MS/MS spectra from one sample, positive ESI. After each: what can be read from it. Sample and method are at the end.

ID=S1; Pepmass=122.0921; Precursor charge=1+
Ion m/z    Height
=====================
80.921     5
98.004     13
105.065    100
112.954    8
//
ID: Ion C3H12N3O2+, likely [M+H]+ of C3H11N3O2; structure open. Eluted at 420 s.
Peak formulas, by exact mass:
- 105.065: C3H9N2O2+
Structure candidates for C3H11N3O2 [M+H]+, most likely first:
- 3,3,3-triaminopropane-1,2-diol, NC(N)(N)C(O)CO 0.10
- other 0.90

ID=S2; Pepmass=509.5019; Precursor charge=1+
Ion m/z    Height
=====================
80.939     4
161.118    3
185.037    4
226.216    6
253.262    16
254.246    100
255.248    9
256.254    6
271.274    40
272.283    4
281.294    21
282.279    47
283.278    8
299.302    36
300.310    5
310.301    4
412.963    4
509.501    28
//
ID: Ion C32H65N2O2+, likely [M+H]+ of C32H64N2O2; structure open. Likely class: Fatty Acyls. Eluted at 558 s.
Peak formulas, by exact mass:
- 226.216: C14H28NO+
- 253.262: C16H33N2+
- 254.246: C16H32NO+
- 271.274: C16H35N2O+
- 281.294: C18H37N2+
- 282.279: C18H36NO+
- 509.501: C32H65N2O2+ precursor
Structure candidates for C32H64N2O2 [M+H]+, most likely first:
- N-[2-(tetradecanoylamino)ethyl]hexadecanamide, CCCCCCCCCCCCCCCC(=O)NCCNC(=O)CCCCCCCCCCCCC 0.50
- other 0.50

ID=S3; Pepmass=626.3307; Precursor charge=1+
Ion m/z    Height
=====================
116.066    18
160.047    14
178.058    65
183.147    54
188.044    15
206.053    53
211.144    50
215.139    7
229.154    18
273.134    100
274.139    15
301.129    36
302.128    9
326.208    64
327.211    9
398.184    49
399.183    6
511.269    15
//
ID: Ion C31H44N7O7+, likely [M+H]+ of C31H43N7O7; structure open. Likely class: Carboxylic acids and derivatives. Eluted at 190 s.
Peak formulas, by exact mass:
- 188.044: C9H6N3O2+
- 211.144: C11H19N2O2+
- 215.139: C10H19N2O3+
- 229.154: C11H21N2O3+
- 302.128: C19H16N3O+
- 398.184: C20H24N5O4+
- 399.183: C17H27N4O7+

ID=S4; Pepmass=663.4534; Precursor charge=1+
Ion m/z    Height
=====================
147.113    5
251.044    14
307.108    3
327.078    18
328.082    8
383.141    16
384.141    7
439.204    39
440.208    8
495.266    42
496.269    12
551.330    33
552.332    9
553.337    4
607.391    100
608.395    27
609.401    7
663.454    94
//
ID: Level 2: Tris(2,4-di-tert-butylphenyl)phosphate | C42H63O4P | [M+H]+ | CC(C)(C)c1ccc(OP(=O)(Oc2ccc(C(C)(C)C)cc2C(C)(C)C)Oc2ccc(C(C)(C)C)cc2C(C)(C)C)c(C(C)(C)C)c1. Compound class: Organic phosphoric acids and derivatives. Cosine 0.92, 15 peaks. Eluted at 574 s.
Peak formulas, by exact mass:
- 383.141: C22H24O4P+
- 439.204: C26H32O4P+
- 495.266: C30H40O4P+
- 551.330: C34H48O4P+
- 607.391: C38H56O4P+
- 663.454: C42H64O4P+ precursor

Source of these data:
Organism listed for the study: Homo sapiens
Instrument: maXis
Study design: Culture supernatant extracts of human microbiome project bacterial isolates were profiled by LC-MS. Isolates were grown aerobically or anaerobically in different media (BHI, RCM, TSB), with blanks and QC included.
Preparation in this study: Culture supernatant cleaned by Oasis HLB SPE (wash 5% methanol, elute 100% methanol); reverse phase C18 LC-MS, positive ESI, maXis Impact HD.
Setting: aerobic
Strain: Pseudomonas sp. HPB0071
Medium: tryptic soy broth
Extract: SPE, 100% methanol elution
Material: culture supernatant
Method: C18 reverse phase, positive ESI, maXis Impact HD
Dataset: HMP cultures full set
